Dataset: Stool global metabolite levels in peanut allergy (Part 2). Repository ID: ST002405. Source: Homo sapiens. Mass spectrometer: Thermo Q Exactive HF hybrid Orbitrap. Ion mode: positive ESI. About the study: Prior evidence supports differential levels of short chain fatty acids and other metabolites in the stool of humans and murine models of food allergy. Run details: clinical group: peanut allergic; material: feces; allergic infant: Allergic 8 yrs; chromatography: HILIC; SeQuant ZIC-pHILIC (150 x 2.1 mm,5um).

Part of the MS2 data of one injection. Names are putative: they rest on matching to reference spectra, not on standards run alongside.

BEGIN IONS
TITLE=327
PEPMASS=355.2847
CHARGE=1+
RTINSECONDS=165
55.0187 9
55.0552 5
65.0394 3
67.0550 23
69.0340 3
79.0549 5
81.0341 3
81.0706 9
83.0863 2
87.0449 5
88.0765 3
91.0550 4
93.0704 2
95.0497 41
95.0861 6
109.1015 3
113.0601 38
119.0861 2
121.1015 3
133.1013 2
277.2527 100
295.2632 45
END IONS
Ion C21H39O4+, likely [M+H]+ of C21H38O4; structure open.
Annotated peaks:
- 295.2632 = C19H35O2+ (C2H4O2 lost)
- 277.2527 = C19H33O+ (C2H6O3 lost)
- 113.0601 = C6H9O2+
- 95.0861 = C7H11+
- 95.0497 = C6H7O+
- 87.0449 = C4H7O2+
- 81.0706 = C6H9+
- 79.0549 = C6H7+
- 67.0550 = C5H7+
- 55.0552 = C4H7+
- 55.0187 = C3H3O+
Possible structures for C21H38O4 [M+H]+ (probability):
- Persenone B, CCCCCCCCCCCCCC=CC(=O)CC(O)COC(C)=O: 0.38
- [(2R,3R,4R)-2-methyl-5-oxo-4-tetradecyloxolan-3-yl] acetate, CCCCCCCCCCCCCCC1C(=O)OC(C)C1OC(C)=O: 0.04
- 7-(2-hydroxytetradecyl)-2,6-dioxabicyclo[3.3.1]nonan-3-one, CCCCCCCCCCCCC(O)CC1CC2CC(CC(=O)O2)O1: 0.03
- none of these: 0.55

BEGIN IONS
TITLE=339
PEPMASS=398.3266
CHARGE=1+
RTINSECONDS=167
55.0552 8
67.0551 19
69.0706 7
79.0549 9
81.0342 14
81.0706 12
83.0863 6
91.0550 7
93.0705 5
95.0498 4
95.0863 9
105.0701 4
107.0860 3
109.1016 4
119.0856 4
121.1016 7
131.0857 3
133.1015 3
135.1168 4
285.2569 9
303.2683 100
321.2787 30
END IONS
Ion C23H44NO4+, likely [M+NH4]+ of C23H40O4; structure open.
Annotated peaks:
- 321.2787 = C21H37O2+ (C2H7NO2 lost)
- 303.2683 = C21H35O+ (C2H9NO3 lost)
- 285.2569 = C21H33+
- 135.1168 = C10H15+
- 121.1016 = C9H13+
- 95.0863 = C7H11+
- 93.0705 = C7H9+
- 91.0550 = C7H7+
- 83.0863 = C6H11+
- 81.0706 = C6H9+
- 81.0342 = C5H5O+
- 79.0549 = C6H7+
- 69.0706 = C5H9+
- 67.0551 = C5H7+
- 55.0552 = C4H7+

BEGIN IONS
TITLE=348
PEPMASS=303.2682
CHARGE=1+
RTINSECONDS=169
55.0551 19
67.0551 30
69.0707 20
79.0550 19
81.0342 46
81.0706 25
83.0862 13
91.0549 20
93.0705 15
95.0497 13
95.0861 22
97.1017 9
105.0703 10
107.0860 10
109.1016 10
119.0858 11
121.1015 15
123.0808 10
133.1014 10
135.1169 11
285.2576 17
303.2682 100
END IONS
The ion is C21H35O+. May be an in-source fragment of 339.
Annotated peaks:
- 303.2682 = C21H35O+ (precursor)
- 285.2576 = C21H33+ (H2O lost)
- 135.1169 = C10H15+
- 133.1014 = C10H13+
- 123.0808 = C8H11O+
- 121.1015 = C9H13+
- 119.0858 = C9H11+
- 109.1016 = C8H13+
- 107.0860 = C8H11+
- 105.0703 = C8H9+
- 97.1017 = C7H13+
- 95.0861 = C7H11+
- 95.0497 = C6H7O+
- 93.0705 = C7H9+
- 91.0549 = C7H7+
- 83.0862 = C6H11+
- 81.0706 = C6H9+
- 81.0342 = C5H5O+
- 79.0550 = C6H7+
- 69.0707 = C5H9+
- 67.0551 = C5H7+
- 55.0551 = C4H7+

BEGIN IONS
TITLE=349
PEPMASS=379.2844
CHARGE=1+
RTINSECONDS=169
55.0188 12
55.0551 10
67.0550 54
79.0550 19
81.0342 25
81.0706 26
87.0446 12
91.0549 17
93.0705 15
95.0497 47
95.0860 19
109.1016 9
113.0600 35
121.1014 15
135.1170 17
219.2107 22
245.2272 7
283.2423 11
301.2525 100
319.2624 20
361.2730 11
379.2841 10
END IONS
The ion is C23H39O4+.
Annotated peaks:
- 379.2841 = C23H39O4+ (precursor)
- 361.2730 = C23H37O3+ (H2O lost)
- 319.2624 = C21H35O2+ (C2H4O2 lost)
- 301.2525 = C21H33O+ (C2H6O3 lost)
- 283.2423 = C21H31+ (C2H8O4 lost)
- 245.2272 = C18H29+
- 219.2107 = C16H27+
- 135.1170 = C10H15+
- 121.1014 = C9H13+
- 113.0600 = C6H9O2+
- 109.1016 = C8H13+
- 95.0860 = C7H11+
- 95.0497 = C6H7O+
- 93.0705 = C7H9+
- 91.0549 = C7H7+
- 87.0446 = C4H7O2+
- 81.0706 = C6H9+
- 81.0342 = C5H5O+
- 79.0550 = C6H7+
- 67.0550 = C5H7+
- 55.0551 = C4H7+
- 55.0188 = C3H3O+

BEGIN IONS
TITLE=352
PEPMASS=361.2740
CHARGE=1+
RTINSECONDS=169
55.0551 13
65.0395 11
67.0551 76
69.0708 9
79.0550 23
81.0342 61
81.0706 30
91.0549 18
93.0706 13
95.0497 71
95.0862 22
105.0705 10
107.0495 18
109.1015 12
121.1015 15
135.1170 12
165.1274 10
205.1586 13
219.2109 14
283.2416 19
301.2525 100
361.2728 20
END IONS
Best ion formula, uncertain: C23H37O3+.
Annotated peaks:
- 361.2728 = C23H37O3+ (precursor)
- 301.2525 = C21H33O+ (C2H4O2 lost)
- 283.2416 = C21H31+ (C2H6O3 lost)
- 219.2109 = C16H27+
- 205.1586 = C14H21O+
- 165.1274 = C11H17O+
- 135.1170 = C10H15+
- 121.1015 = C9H13+
- 109.1015 = C8H13+
- 107.0495 = C7H7O+
- 105.0705 = C8H9+
- 95.0862 = C7H11+
- 95.0497 = C6H7O+
- 93.0706 = C7H9+
- 91.0549 = C7H7+
- 81.0706 = C6H9+
- 81.0342 = C5H5O+
- 79.0550 = C6H7+
- 69.0708 = C5H9+
- 67.0551 = C5H7+
- 65.0395 = C5H5+
- 55.0551 = C4H7+

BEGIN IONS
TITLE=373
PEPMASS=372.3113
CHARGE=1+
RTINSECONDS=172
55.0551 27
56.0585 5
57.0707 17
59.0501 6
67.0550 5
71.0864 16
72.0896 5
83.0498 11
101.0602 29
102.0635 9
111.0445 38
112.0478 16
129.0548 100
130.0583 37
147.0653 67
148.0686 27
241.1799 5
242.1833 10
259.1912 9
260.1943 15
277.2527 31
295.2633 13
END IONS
The ion is C21H42NO4+.
Annotated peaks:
- 295.2633 = C19H35O2+ (C2H7NO2 lost)
- 277.2527 = C19H33O+ (C2H9NO3 lost)
- 259.1912 = C14H27O4+
- 241.1799 = C14H25O3+
- 147.0653 = C6H11O4+
- 129.0548 = C6H9O3+
- 111.0445 = C6H7O2+
- 101.0602 = C5H9O2+
- 83.0498 = C5H7O+
- 71.0864 = C5H11+
- 67.0550 = C5H7+
- 59.0501 = C3H7O+
- 57.0707 = C4H9+
- 55.0551 = C4H7+
Possible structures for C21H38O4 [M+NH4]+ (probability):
- 6-O-cycloheptyl 1-O-octyl hexanedioate, CCCCCCCCOC(=O)CCCCC(=O)OC1CCCCCC1: 0.13
- none of these: 0.87

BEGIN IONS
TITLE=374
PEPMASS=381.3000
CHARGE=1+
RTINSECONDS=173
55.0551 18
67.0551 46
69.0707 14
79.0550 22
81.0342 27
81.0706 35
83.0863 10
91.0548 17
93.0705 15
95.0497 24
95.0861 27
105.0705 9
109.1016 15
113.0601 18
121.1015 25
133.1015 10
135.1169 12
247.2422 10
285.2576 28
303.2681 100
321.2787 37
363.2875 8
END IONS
Best ion formula, uncertain: C23H41O4+.
Annotated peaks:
- 321.2787 = C21H37O2+ (C2H4O2 lost)
- 303.2681 = C21H35O+ (C2H6O3 lost)
- 285.2576 = C21H33+ (C2H8O4 lost)
- 247.2422 = C18H31+
- 135.1169 = C10H15+
- 133.1015 = C10H13+
- 121.1015 = C9H13+
- 113.0601 = C6H9O2+
- 109.1016 = C8H13+
- 105.0705 = C8H9+
- 95.0861 = C7H11+
- 95.0497 = C6H7O+
- 93.0705 = C7H9+
- 91.0548 = C7H7+
- 83.0863 = C6H11+
- 81.0706 = C6H9+
- 81.0342 = C5H5O+
- 79.0550 = C6H7+
- 69.0707 = C5H9+
- 67.0551 = C5H7+
- 55.0551 = C4H7+

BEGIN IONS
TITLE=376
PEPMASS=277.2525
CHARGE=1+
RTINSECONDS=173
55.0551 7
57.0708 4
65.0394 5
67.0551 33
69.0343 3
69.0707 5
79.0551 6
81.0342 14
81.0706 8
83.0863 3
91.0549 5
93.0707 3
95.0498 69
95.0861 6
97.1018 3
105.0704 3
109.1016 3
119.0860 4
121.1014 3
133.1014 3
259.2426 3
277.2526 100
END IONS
The ion is C19H33O+. Co-elutes with 373, which gives this ion as a fragment: possibly formed in the source.
Annotated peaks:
- 277.2526 = C19H33O+ (precursor)
- 133.1014 = C10H13+
- 121.1014 = C9H13+
- 119.0860 = C9H11+
- 109.1016 = C8H13+
- 105.0704 = C8H9+
- 97.1018 = C7H13+
- 95.0861 = C7H11+
- 95.0498 = C6H7O+
- 93.0707 = C7H9+
- 91.0549 = C7H7+
- 83.0863 = C6H11+
- 81.0706 = C6H9+
- 81.0342 = C5H5O+
- 79.0551 = C6H7+
- 69.0707 = C5H9+
- 69.0343 = C4H5O+
- 67.0551 = C5H7+
- 65.0394 = C5H5+
- 57.0708 = C4H9+
- 55.0551 = C4H7+

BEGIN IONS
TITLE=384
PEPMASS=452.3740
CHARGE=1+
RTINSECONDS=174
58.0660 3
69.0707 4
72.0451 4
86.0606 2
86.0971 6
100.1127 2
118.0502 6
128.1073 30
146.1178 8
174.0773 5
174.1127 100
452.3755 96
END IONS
Level 3: related to FA 19:1 amide of leucine, with +C2H2O (+42.0106 Da). Likely C27H49NO4, observed as [M+H]+. Treat the relationship as a lead only.
Annotated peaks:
- 452.3755 = C27H50NO4+ (precursor)
- 174.1127 = C8H16NO3+
- 128.1073 = C7H14NO+
- 86.0971 = C5H12N+
- 86.0606 = C4H8NO+
- 69.0707 = C5H9+

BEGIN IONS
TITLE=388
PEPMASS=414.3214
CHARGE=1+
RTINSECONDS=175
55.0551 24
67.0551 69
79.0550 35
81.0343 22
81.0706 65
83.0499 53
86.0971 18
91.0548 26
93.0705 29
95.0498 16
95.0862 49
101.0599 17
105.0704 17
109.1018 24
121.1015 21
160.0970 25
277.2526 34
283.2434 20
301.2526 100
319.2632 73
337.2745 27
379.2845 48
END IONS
Best ion formula, uncertain: C23H44NO5+.
Annotated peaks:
- 379.2845 = C23H39O4+ (H2O + NH3 lost)
- 337.2745 = C21H37O3+ (C2H7NO2 lost)
- 319.2632 = C21H35O2+ (C2H9NO3 lost)
- 301.2526 = C21H33O+
- 283.2434 = C21H31+
- 277.2526 = C19H33O+
- 160.0970 = C7H14NO3+
- 121.1015 = C9H13+
- 109.1018 = C8H13+
- 105.0704 = C8H9+
- 101.0599 = C5H9O2+
- 95.0862 = C7H11+
- 95.0498 = C6H7O+
- 93.0705 = C7H9+
- 91.0548 = C7H7+
- 83.0499 = C5H7O+
- 81.0706 = C6H9+
- 81.0343 = C5H5O+
- 79.0550 = C6H7+
- 67.0551 = C5H7+
- 55.0551 = C4H7+

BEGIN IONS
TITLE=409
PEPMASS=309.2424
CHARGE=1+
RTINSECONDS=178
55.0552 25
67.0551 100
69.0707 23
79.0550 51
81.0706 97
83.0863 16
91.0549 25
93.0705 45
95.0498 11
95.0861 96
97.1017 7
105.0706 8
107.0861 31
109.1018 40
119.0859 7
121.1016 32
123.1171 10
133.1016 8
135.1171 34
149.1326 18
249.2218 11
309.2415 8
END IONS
The ion is C19H33O3+.
Annotated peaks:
- 309.2415 = C19H33O3+ (precursor)
- 249.2218 = C17H29O+ (C2H4O2 lost)
- 149.1326 = C11H17+
- 135.1171 = C10H15+
- 133.1016 = C10H13+
- 123.1171 = C9H15+
- 121.1016 = C9H13+
- 119.0859 = C9H11+
- 109.1018 = C8H13+
- 107.0861 = C8H11+
- 105.0706 = C8H9+
- 97.1017 = C7H13+
- 95.0861 = C7H11+
- 95.0498 = C6H7O+
- 93.0705 = C7H9+
- 91.0549 = C7H7+
- 83.0863 = C6H11+
- 81.0706 = C6H9+
- 79.0550 = C6H7+
- 69.0707 = C5H9+
- 67.0551 = C5H7+
- 55.0552 = C4H7+

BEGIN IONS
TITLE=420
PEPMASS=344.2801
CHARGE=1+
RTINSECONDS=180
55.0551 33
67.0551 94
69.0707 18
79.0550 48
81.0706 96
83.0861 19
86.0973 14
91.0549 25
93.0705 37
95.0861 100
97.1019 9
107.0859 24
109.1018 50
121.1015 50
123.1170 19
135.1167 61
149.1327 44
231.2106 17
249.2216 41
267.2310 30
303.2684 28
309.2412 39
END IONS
The ion is C19H38NO4+.
Annotated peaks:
- 309.2412 = C19H33O3+ (H2O + NH3 lost)
- 267.2310 = C17H31O2+ (C2H7NO2 lost)
- 249.2216 = C17H29O+ (C2H9NO3 lost)
- 231.2106 = C17H27+
- 149.1327 = C11H17+
- 135.1167 = C10H15+
- 123.1170 = C9H15+
- 121.1015 = C9H13+
- 109.1018 = C8H13+
- 107.0859 = C8H11+
- 97.1019 = C7H13+
- 95.0861 = C7H11+
- 93.0705 = C7H9+
- 91.0549 = C7H7+
- 83.0861 = C6H11+
- 81.0706 = C6H9+
- 79.0550 = C6H7+
- 69.0707 = C5H9+
- 67.0551 = C5H7+
- 55.0551 = C4H7+

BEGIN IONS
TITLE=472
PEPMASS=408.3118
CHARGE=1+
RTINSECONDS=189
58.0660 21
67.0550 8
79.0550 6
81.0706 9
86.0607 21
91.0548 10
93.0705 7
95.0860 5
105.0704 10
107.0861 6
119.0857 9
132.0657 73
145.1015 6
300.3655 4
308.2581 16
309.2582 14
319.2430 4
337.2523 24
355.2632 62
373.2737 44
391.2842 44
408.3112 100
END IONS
The ion is C24H42NO4+. Class: Steroids and steroid derivatives.
Annotated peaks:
- 408.3112 = C24H42NO4+ (precursor)
- 391.2842 = C24H39O4+ (NH3 lost)
- 373.2737 = C24H37O3+ (H2O + NH3 lost)
- 355.2632 = C24H35O2+ (2 H2O + NH3 lost)
- 337.2523 = C24H33O+ (H9NO3 lost)
- 319.2430 = C24H31+ (H11NO4 lost)
- 309.2582 = C23H33+ (CH9NO4 lost)
- 308.2581 = C19H34NO2+
- 145.1015 = C11H13+
- 119.0857 = C9H11+
- 107.0861 = C8H11+
- 105.0704 = C8H9+
- 95.0860 = C7H11+
- 93.0705 = C7H9+
- 91.0548 = C7H7+
- 81.0706 = C6H9+
- 79.0550 = C6H7+
- 67.0550 = C5H7+

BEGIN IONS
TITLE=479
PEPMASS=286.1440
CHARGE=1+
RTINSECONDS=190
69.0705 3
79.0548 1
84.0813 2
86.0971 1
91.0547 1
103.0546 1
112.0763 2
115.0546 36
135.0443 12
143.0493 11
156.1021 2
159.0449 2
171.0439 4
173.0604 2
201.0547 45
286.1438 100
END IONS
[M+H]+ of Piperine (C17H19NO3); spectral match. O=C(C=CC=Cc1ccc2c(c1)OCO2)N1CCCCC1. Compound class: Alkaloids and derivatives.
Annotated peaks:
- 286.1438 = C17H20NO3+ (precursor)
- 201.0547 = C12H9O3+ from *C(=O)C=CC=Cc1ccc2c(c1)OCO2
- 173.0604 = C11H9O2+ from *C=CC=Cc1ccc2c(c1)OCO2
- 171.0439 = C11H7O2+
- 159.0449 = C10H7O2+
- 143.0493 = C10H7O+
- 135.0443 = C8H7O2+
- 115.0546 = C9H7+
- 112.0763 = C6H10NO+ from *C(=O)N1CCCCC1
- 103.0546 = C8H7+
- 86.0971 = C5H12N+ from *N1CCCCC1
- 84.0813 = C5H10N+ tetrahydropyridinium (piperidine type)
- 79.0548 = C6H7+
- 69.0705 = C5H9+

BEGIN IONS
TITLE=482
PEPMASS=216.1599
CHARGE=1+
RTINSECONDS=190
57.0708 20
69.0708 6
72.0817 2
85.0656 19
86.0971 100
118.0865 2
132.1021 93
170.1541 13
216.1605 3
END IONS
Ion C11H22NO3+, likely [M+H]+ of C11H21NO3; structure open. Class: Carboxylic acids and derivatives.
Annotated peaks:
- 216.1605 = C11H22NO3+ (precursor)
- 170.1541 = C10H20NO+ (CH2O2 lost)
- 132.1021 = C6H14NO2+ (C5H8O lost)
- 86.0971 = C5H12N+
- 85.0656 = C5H9O+
- 69.0708 = C5H9+
- 57.0708 = C4H9+

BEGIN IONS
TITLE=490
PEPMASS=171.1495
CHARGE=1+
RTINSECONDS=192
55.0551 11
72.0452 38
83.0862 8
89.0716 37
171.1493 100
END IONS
Ion C9H19N2O+, likely [M+H]+ of C9H18N2O; structure open.
Annotated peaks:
- 171.1493 = C9H19N2O+ (precursor)
- 89.0716 = C3H9N2O+ (C6H10 lost)
- 83.0862 = C6H11+ (C3H8N2O lost)
- 72.0452 = C3H6NO+ (C6H13N lost)
- 55.0551 = C4H7+
Possible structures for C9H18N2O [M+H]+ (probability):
- 3-Cyclohexyl-1,1-dimethylurea, CN(C)C(=O)NC1CCCCC1: 0.28
- none of these: 0.72

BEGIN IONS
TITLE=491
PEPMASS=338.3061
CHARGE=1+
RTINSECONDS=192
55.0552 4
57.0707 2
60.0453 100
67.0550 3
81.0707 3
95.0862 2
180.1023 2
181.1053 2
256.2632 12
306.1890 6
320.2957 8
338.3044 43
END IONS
The ion is C21H40NO2+.
Annotated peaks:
- 338.3044 = C21H40NO2+ (precursor)
- 320.2957 = C21H38NO+ (H2O lost)
- 256.2632 = C16H34NO+ (C5H6O lost)
- 60.0453 = C2H6NO+
- 55.0552 = C4H7+

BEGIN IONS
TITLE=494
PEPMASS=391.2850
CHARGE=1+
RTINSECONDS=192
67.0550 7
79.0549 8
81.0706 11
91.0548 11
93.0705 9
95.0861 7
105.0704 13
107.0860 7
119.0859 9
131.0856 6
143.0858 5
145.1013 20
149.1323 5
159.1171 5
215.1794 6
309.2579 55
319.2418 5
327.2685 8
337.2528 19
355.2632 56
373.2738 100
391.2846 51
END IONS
C24H38O4, seen as [M+H]+. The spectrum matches 12-Ketolithocholic acid, CC(CCC(=O)O)C1CCC2C3CCC4CC(O)CCC4(C)C3CC(=O)C12C (MSI level 2). Compound class: Steroids and steroid derivatives. May be an in-source fragment of 472.
Annotated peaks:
- 391.2846 = C24H39O4+ (precursor)
- 373.2738 = C24H37O3+ (H2O lost)
- 355.2632 = C24H35O2+ (2 H2O lost)
- 337.2528 = C24H33O+ (3 H2O lost)
- 327.2685 = C23H35O+ (CH2O2 + H2O lost)
- 319.2418 = C24H31+ (H8O4 lost)
- 309.2579 = C23H33+ (CH6O4 lost)
- 215.1794 = C16H23+
- 159.1171 = C12H15+
- 149.1323 = C11H17+
- 145.1013 = C11H13+
- 143.0858 = C11H11+
- 131.0856 = C10H11+
- 119.0859 = C9H11+
- 107.0860 = C8H11+
- 105.0704 = C8H9+
- 95.0861 = C7H11+
- 93.0705 = C7H9+
- 91.0548 = C7H7+
- 81.0706 = C6H9+
- 79.0549 = C6H7+

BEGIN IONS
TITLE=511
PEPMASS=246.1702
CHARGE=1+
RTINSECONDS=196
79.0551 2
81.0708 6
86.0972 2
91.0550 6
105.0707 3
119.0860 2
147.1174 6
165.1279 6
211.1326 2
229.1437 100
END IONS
The ion is C12H24NO4+.
Annotated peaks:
- 229.1437 = C12H21O4+ (NH3 lost)
- 165.1279 = C11H17O+ (CH7NO3 lost)
- 147.1174 = C11H15+ (CH9NO4 lost)
- 91.0550 = C7H7+
- 81.0708 = C6H9+

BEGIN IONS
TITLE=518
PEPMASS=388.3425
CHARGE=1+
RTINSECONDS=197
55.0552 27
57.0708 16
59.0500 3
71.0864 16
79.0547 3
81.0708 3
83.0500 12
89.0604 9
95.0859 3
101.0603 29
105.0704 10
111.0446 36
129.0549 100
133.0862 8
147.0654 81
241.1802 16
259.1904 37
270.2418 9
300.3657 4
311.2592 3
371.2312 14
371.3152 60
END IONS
The ion is C22H46NO4+.
Annotated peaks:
- 371.3152 = C22H43O4+ (NH3 lost)
- 270.2418 = C16H32NO2+
- 259.1904 = C14H27O4+
- 147.0654 = C6H11O4+
- 129.0549 = C6H9O3+
- 111.0446 = C6H7O2+
- 105.0704 = C8H9+
- 101.0603 = C5H9O2+
- 83.0500 = C5H7O+
- 71.0864 = C5H11+
- 57.0708 = C4H9+
- 55.0552 = C4H7+

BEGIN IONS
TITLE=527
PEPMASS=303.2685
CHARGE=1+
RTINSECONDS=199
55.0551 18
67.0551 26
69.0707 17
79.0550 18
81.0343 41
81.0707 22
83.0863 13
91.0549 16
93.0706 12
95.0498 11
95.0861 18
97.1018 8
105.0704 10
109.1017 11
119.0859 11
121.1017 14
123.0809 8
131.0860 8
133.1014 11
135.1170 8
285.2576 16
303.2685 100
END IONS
The ion is C21H35O+.
Annotated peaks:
- 303.2685 = C21H35O+ (precursor)
- 285.2576 = C21H33+ (H2O lost)
- 135.1170 = C10H15+
- 133.1014 = C10H13+
- 131.0860 = C10H11+
- 123.0809 = C8H11O+
- 121.1017 = C9H13+
- 119.0859 = C9H11+
- 109.1017 = C8H13+
- 105.0704 = C8H9+
- 97.1018 = C7H13+
- 95.0861 = C7H11+
- 95.0498 = C6H7O+
- 93.0706 = C7H9+
- 91.0549 = C7H7+
- 83.0863 = C6H11+
- 81.0707 = C6H9+
- 81.0343 = C5H5O+
- 79.0550 = C6H7+
- 69.0707 = C5H9+
- 67.0551 = C5H7+
- 55.0551 = C4H7+
Possible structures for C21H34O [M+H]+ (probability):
- 2-[(8Z,11Z)-heptadeca-8,11-dienyl]furan, CCCCCC=CCC=CCCCCCCCc1ccco1: 0.11
- none of these: 0.89

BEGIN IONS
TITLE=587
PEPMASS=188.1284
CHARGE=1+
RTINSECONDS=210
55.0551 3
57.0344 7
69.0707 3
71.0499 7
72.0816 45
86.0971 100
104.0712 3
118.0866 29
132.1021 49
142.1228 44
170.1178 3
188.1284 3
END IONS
Ion C9H18NO3+, likely [M+H]+ of C9H17NO3; structure open. Class: Carboxylic acids and derivatives.
Annotated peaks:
- 188.1284 = C9H18NO3+ (precursor)
- 142.1228 = C8H16NO+ (CH2O2 lost)
- 132.1021 = C6H14NO2+ (C3H4O lost)
- 118.0866 = C5H12NO2+ (C4H6O lost)
- 86.0971 = C5H12N+
- 72.0816 = C4H10N+
- 71.0499 = C4H7O+
- 57.0344 = C3H5O+

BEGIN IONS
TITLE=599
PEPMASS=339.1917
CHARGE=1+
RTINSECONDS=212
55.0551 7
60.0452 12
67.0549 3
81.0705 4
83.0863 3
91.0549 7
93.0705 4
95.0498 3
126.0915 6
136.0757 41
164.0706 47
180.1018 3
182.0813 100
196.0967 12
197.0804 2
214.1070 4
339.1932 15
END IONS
The ion is C17H27N2O5+. Another ion of the same compound would help confirm this.
Annotated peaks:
- 339.1932 = C17H27N2O5+ (precursor)
- 214.1070 = C10H16NO4+
- 196.0967 = C10H14NO3+
- 182.0813 = C9H12NO3+
- 164.0706 = C9H10NO2+
- 136.0757 = C8H10NO+
- 126.0915 = C7H12NO+
- 93.0705 = C7H9+
- 91.0549 = C7H7+
- 60.0452 = C2H6NO+
- 55.0551 = C4H7+

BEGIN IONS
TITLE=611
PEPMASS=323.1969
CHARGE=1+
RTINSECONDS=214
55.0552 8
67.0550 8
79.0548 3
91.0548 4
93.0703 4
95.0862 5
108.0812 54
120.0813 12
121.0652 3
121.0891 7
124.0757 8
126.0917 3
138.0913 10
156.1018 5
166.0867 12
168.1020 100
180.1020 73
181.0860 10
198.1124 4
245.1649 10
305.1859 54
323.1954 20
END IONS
Best ion formula, uncertain: C17H27N2O4+.
Annotated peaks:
- 323.1954 = C17H27N2O4+ (precursor)
- 305.1859 = C17H25N2O3+ (H2O lost)
- 245.1649 = C15H21N2O+ (C2H6O3 lost)
- 198.1124 = C10H16NO3+
- 181.0860 = C10H13O3+
- 180.1020 = C10H14NO2+
- 168.1020 = C9H14NO2+
- 166.0867 = C9H12NO2+
- 156.1018 = C8H14NO2+
- 138.0913 = C8H12NO+
- 124.0757 = C7H10NO+
- 120.0813 = C8H10N+
- 108.0812 = C7H10N+
- 95.0862 = C7H11+
- 67.0550 = C5H7+
- 55.0552 = C4H7+

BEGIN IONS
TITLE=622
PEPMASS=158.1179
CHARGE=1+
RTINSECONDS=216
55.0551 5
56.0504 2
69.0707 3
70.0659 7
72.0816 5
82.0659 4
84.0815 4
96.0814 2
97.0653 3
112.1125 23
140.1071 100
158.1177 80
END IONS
Ion C8H16NO2+, likely [M+H]+ of C8H15NO2; structure open.
Annotated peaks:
- 158.1177 = C8H16NO2+ (precursor)
- 140.1071 = C8H14NO+ (H2O lost)
- 112.1125 = C7H14N+ (CH2O2 lost)
- 82.0659 = C5H8N+ (C3H8O2 lost)
- 72.0816 = C4H10N+ (C4H6O2 lost)
- 70.0659 = C4H8N+ (C4H8O2 lost)
- 55.0551 = C4H7+
